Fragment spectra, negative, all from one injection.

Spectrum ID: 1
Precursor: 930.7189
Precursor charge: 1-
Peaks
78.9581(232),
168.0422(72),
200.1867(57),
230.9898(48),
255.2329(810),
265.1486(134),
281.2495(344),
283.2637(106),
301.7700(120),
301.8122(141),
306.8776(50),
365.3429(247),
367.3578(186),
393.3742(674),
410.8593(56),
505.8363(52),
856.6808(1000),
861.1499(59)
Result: Fragments are those of a phosphatidylcholine. Mass fits PC 16:0_26:1, C50H98NO8P, as [M+CH3COO]-. RT = 8.4 min Collision energy 40.
Annotated peaks: 78.9581: O3P-; 168.0422: C4H11NO4P-; 255.2329: C16H31O2-; 283.2637: C18H35O2-; 365.3429: C24H45O2-; 367.3578: C24H47O2-; 393.3742: C26H49O2-; 856.6808: C49H95NO8P- (C3H6O2 lost)

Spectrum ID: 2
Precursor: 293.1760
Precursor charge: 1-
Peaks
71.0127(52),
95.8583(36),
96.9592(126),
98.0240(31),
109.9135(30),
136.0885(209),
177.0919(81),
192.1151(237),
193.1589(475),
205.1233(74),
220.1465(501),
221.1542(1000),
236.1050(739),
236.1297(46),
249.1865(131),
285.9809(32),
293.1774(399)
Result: Level 4: C17H25O4-. RT = 8.4 min Collision energy 40.
Annotated peaks: 136.0885: C9H12O-•; 177.0919: C11H13O2- (C6H12O2 lost); 192.1151: C12H16O2-•; 193.1589: C13H21O- (C4H4O3 lost); 205.1233: C13H17O2- (C4H8O2 lost); 220.1465: C14H20O2-•; 221.1542: C14H21O2- (C3H4O2 lost); 236.1050: C13H16O4-•; 249.1865: C16H25O2- (CO2 lost); 293.1774: precursor

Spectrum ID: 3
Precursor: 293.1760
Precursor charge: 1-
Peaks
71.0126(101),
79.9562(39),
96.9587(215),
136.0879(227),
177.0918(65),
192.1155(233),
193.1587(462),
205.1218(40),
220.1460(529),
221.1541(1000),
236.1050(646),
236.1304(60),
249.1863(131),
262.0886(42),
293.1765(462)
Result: Level 4: C17H25O4-. RT = 8.1 min Collision energy 40.
Annotated peaks: 177.0918: C11H13O2- (C6H12O2 lost); 192.1155: C12H16O2-•; 193.1587: C13H21O- (C4H4O3 lost); 220.1460: C14H20O2-•; 221.1541: C14H21O2- (C3H4O2 lost); 236.1050: C13H16O4-•; 249.1863: C16H25O2- (CO2 lost); 293.1765: precursor

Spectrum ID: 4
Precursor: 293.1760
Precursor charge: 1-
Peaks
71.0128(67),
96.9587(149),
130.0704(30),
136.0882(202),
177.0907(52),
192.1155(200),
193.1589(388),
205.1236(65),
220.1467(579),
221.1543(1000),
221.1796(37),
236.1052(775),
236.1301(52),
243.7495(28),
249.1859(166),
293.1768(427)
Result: Precursor ion composition C17H25O4-; no structure assigned. RT = 8.3 min Collision energy 40.
Annotated peaks: 71.0128: C3H3O2-; 192.1155: C12H16O2-•; 193.1589: C13H21O- (C4H4O3 lost); 205.1236: C13H17O2- (C4H8O2 lost); 220.1467: C14H20O2-•; 221.1543: C14H21O2- (C3H4O2 lost); 236.1052: C13H16O4-•; 249.1859: C16H25O2- (CO2 lost); 293.1768: precursor

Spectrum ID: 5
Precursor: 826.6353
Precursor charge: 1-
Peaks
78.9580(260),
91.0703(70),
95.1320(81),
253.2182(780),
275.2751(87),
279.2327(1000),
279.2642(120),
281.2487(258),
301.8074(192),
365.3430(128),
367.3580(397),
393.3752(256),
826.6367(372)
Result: Ion C47H89NO8P-, likely [M-H]- of C47H90NO8P; structure open. RT = 8.2 min Collision energy 40.
Annotated peaks: 78.9580: O3P-; 275.2751: C20H35-; 279.2327: C18H31O2-; 281.2487: C18H33O2-; 365.3430: C24H45O2-; 367.3580: C24H47O2-; 826.6367: precursor

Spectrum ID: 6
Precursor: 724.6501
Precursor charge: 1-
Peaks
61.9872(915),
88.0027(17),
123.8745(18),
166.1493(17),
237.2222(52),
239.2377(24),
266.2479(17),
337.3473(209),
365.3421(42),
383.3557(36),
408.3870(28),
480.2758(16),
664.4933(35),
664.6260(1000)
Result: Composition C44H86NO6-; not identified further. RT = 8.3 min Collision energy 40.
Annotated peaks: 237.2222: C16H29O-; 337.3473: C23H45O-; 365.3421: C24H45O2-; 664.6260: C42H82NO4- (C2H4O2 lost)

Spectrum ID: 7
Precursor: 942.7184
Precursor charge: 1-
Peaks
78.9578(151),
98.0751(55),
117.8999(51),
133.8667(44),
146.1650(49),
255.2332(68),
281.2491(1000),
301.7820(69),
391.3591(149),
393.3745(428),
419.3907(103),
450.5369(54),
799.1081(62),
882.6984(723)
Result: [M+HCOO]- of PC 18:1_26:1, C52H100NO8P (rule-based lipid annotation). RT = 8.4 min Collision energy 40.
Annotated peaks: 255.2332: C16H31O2-; 281.2491: C18H33O2-; 393.3745: C26H49O2-

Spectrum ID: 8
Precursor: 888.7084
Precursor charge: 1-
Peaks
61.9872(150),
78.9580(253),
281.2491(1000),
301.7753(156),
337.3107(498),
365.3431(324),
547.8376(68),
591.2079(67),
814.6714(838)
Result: Composition C50H99NO9P-; not identified further. RT = 8.2 min Collision energy 40.
Annotated peaks: 78.9580: O3P-; 281.2491: C18H33O2-; 337.3107: C22H41O2-; 365.3431: C24H45O2-

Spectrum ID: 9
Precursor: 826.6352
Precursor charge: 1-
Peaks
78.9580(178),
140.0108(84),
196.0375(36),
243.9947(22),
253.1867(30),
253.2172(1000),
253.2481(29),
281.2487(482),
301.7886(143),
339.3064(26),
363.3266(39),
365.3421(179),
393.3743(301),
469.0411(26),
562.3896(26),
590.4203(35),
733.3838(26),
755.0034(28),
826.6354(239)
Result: phosphatidylethanolamine; PE 42:2; C47H90NO8P; [M-H]-. Sum composition; the individual chains are not resolved. RT = 8.1 min Collision energy 40.
Annotated peaks: 78.9580: O3P-; 140.0108: C2H7NO4P-; 253.2172: C16H29O2-; 281.2487: C18H33O2-; 365.3421: C24H45O2-; 393.3743: C26H49O2-; 826.6354: precursor

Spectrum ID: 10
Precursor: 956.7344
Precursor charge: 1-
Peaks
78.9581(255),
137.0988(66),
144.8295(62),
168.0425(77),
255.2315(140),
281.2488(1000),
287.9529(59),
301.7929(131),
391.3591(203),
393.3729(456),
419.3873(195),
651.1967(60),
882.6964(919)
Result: Head-group and chain ions give phosphatidylcholine: PC 18:1_26:1, C52H100NO8P, [M+CH3COO]-. RT = 8.4 min Collision energy 40.
Annotated peaks: 78.9581: O3P-; 168.0425: C4H11NO4P-; 281.2488: C18H33O2-; 393.3729: C26H49O2-; 882.6964: C51H97NO8P- (C3H6O2 lost)

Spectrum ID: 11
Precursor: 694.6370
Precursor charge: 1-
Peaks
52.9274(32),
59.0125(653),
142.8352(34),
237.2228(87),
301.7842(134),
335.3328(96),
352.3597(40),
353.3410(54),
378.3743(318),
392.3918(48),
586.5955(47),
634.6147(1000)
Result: Composition C43H84NO5-; not identified further. RT = 8.3 min Collision energy 40.
Annotated peaks: 237.2228: C16H29O-; 378.3743: C25H48NO-; 634.6147: C41H80NO3- (C2H4O2 lost)

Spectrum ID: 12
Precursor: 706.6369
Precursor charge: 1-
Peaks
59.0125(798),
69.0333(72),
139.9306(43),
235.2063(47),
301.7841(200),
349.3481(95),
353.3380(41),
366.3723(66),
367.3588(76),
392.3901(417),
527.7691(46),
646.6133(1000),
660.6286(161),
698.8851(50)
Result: Composition C44H84NO5-; not identified further. Class: Sphingolipids. RT = 8.3 min Collision energy 40.
Annotated peaks: 235.2063: C16H27O-; 349.3481: C24H45O-; 367.3588: C24H47O2-; 392.3901: C26H50NO-; 646.6133: C42H80NO3- (C2H4O2 lost); 660.6286: C43H82NO3- (CH2O2 lost)

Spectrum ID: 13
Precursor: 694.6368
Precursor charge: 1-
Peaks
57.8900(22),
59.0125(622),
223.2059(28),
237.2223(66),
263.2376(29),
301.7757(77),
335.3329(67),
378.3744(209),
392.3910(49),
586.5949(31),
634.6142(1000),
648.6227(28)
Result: Composition C43H84NO5-; not identified further. RT = 8.4 min Collision energy 40.
Annotated peaks: 237.2223: C16H29O-; 378.3744: C25H48NO-; 634.6142: C41H80NO3- (C2H4O2 lost)

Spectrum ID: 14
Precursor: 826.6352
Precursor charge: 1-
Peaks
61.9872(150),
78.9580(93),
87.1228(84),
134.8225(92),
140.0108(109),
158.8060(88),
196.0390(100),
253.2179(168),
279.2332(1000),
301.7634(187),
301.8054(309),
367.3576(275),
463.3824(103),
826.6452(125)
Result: Level 3: PE 18:2_24:0 | C47H90NO8P | [M-H]-. RT = 8.2 min Collision energy 40.
Annotated peaks: 78.9580: O3P-; 140.0108: C2H7NO4P-; 253.2179: C16H29O2-; 279.2332: C18H31O2-; 367.3576: C24H47O2-

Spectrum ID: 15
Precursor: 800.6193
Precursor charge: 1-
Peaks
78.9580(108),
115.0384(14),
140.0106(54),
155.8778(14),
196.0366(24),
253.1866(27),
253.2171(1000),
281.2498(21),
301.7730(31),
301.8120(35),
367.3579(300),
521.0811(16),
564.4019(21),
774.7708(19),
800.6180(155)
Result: PE 16:1_24:0, C45H88NO8P, [M-H]-; phosphatidylethanolamine by its class-specific fragments. RT = 8.2 min Collision energy 40.
Annotated peaks: 78.9580: O3P-; 253.2171: C16H29O2-; 367.3579: C24H47O2-; 800.6180: precursor

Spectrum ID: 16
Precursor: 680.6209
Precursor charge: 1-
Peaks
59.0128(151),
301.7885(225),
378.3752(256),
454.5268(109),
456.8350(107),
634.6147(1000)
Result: Composition C42H82NO5-; not identified further. RT = 8.3 min Collision energy 40.
Annotated peaks: 59.0128: C2H3O2-; 634.6147: C41H80NO3- (CH2O2 lost)

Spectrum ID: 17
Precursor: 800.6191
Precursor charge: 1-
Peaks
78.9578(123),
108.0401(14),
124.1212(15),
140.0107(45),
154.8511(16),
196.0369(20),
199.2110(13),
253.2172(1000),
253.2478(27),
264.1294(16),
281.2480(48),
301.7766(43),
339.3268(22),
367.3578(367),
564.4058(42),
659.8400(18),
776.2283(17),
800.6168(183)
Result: Level 3: PE 16:1_24:0 | C45H88NO8P | [M-H]-. Chain lengths come from the fragments; sn-positions and double-bond positions are open. RT = 8.1 min Collision energy 40.
Annotated peaks: 140.0107: C2H7NO4P-; 253.2172: C16H29O2-; 281.2480: C18H33O2-; 367.3578: C24H47O2-; 800.6168: precursor

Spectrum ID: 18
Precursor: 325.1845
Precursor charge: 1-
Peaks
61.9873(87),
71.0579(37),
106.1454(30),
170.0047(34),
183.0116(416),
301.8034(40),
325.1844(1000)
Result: Composition C18H29O3S-; not identified further. RT = 8.2 min Collision energy 40.
Annotated peaks: 183.0116: C8H7O3S- (C10H22 lost); 325.1844: precursor

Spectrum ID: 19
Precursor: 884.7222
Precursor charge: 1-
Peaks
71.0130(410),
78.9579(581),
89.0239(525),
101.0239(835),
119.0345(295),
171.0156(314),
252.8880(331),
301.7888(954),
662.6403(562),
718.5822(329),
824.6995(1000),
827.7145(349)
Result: Composition C51H98NO10-; not identified further. Class: Sphingolipids. RT = 8.4 min Collision energy 40.
Annotated peaks: 71.0130: C3H3O2-; 89.0239: C3H5O3-; 101.0239: C4H5O3-; 119.0345: C4H7O4-; 718.5822: C40H80NO9- (C11H18O lost); 824.6995: C49H94NO8- (C2H4O2 lost)

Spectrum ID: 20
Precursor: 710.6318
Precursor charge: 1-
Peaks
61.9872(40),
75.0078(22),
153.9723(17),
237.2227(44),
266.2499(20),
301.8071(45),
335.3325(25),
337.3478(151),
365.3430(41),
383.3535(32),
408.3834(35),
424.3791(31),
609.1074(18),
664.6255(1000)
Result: Composition C43H84NO6-; not identified further. RT = 8.4 min Collision energy 40.
Annotated peaks: 237.2227: C16H29O-; 337.3478: C23H45O-; 365.3430: C24H45O2-; 664.6255: C42H82NO4- (CH2O2 lost)

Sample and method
Sample origin: Homo sapiens
Mass spectrometer: Thermo Q Exactive HF hybrid Orbitrap
Sample: treatment: mock infection (DMEM only); time: 4 days; material: A549 cells; strain: A549
Title: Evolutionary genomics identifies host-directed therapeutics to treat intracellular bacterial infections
